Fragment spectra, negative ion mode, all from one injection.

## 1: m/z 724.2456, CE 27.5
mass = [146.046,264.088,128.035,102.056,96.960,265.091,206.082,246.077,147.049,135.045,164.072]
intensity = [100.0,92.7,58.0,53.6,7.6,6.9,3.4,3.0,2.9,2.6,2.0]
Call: Level 4: C33H43NO17 | [M-H]-.
Assigned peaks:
- 102.056 C4H8NO2-
- 128.035 C5H6NO3-
- 146.046 C5H8NO4-
- 264.088 C13H14NO5-

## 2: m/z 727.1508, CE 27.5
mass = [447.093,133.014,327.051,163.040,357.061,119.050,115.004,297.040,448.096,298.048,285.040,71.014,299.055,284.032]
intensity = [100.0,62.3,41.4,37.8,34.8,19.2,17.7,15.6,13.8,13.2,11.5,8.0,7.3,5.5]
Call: Likely formula C34H32O18 ([M-H]-, ion C34H31O18-).
Assigned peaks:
- 71.014 C3H3O2-
- 115.004 C4H3O4-
- 119.050 C8H7O-
- 133.014 C4H5O5-
- 163.040 C9H7O3-
- 285.040 C15H9O6-
- 297.040 C16H9O6-
- 298.048 C16H10O6-•
- 327.051 C17H11O7-
- 357.061 C18H13O8-
- 447.093 C21H19O11-

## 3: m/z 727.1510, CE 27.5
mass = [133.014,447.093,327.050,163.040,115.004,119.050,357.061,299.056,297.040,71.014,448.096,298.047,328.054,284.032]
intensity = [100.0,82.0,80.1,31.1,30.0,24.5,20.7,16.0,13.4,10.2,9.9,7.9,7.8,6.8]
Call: Likely formula C34H32O18 ([M-H]-, ion C34H31O18-).
Assigned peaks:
- 71.014 C3H3O2-
- 115.004 C4H3O4-
- 119.050 C8H7O-
- 133.014 C4H5O5-
- 163.040 C9H7O3-
- 297.040 C16H9O6-
- 299.056 C16H11O6-
- 327.050 C17H11O7-
- 357.061 C18H13O8-
- 447.093 C21H19O11-

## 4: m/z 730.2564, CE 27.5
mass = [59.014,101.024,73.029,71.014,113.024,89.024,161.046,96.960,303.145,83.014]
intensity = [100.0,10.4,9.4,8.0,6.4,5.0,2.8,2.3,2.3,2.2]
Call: Tentative composition C32H44NO18-.
Assigned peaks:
- 59.014 C2H3O2-
- 71.014 C3H3O2-
- 73.029 C3H5O2-
- 89.024 C3H5O3-
- 101.024 C4H5O3-
- 113.024 C5H5O3-

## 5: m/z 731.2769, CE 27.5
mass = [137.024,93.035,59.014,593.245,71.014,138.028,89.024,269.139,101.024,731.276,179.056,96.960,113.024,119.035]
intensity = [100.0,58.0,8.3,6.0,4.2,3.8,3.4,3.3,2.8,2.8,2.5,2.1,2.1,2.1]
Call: Likely formula C33H48O18 ([M-H]-, ion C33H47O18-).
Assigned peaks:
- 59.014 C2H3O2-
- 71.014 C3H3O2-
- 93.035 C6H5O-
- 137.024 C7H5O3-
- 593.245 C26H41O15-
- 731.276 precursor

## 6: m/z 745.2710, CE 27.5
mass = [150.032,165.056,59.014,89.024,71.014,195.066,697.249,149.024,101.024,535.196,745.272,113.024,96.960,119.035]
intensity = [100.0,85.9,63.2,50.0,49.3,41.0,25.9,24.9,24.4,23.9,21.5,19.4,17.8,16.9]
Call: Likely formula C37H46O16 ([M-H]-, ion C37H45O16-).
Assigned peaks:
- 59.014 C2H3O2-
- 71.014 C3H3O2-
- 89.024 C3H5O3-
- 101.024 C4H5O3-
- 113.024 C5H5O3-
- 119.035 C4H7O4-
- 149.024 C8H5O3-
- 150.032 C8H6O3-•
- 165.056 C9H9O3-
- 195.066 C10H11O4-
- 535.196 C30H31O9-
- 697.249 C36H41O14- (loss of CH4O2)
- 745.272 precursor

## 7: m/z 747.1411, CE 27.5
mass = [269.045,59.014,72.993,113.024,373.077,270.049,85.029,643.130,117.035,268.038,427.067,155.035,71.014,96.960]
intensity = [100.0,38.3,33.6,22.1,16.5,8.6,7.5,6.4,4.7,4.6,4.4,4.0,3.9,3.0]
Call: Tentative composition C33H31O20-.
Assigned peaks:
- 59.014 C2H3O2-
- 72.993 C2HO3-
- 85.029 C4H5O2-
- 113.024 C5H5O3-
- 117.035 C8H5O-
- 155.035 C7H7O4-
- 269.045 C15H9O5-
- 373.077 C15H17O11-
- 427.067 C21H15O10-
- 643.130 C30H27O16-

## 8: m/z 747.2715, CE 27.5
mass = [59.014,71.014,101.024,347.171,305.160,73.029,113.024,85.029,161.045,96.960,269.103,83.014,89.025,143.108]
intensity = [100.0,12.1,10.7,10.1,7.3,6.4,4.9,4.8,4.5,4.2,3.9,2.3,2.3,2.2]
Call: Tentative composition C33H47O19-.
Assigned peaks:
- 59.014 C2H3O2-
- 71.014 C3H3O2-
- 73.029 C3H5O2-
- 85.029 C4H5O2-
- 101.024 C4H5O3-
- 113.024 C5H5O3-
- 161.045 C6H9O5-
- 305.160 C14H25O7-
- 347.171 C16H27O8-

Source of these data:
Study organism: Erythrina variegata
Acquired on: Q Exactive
Title: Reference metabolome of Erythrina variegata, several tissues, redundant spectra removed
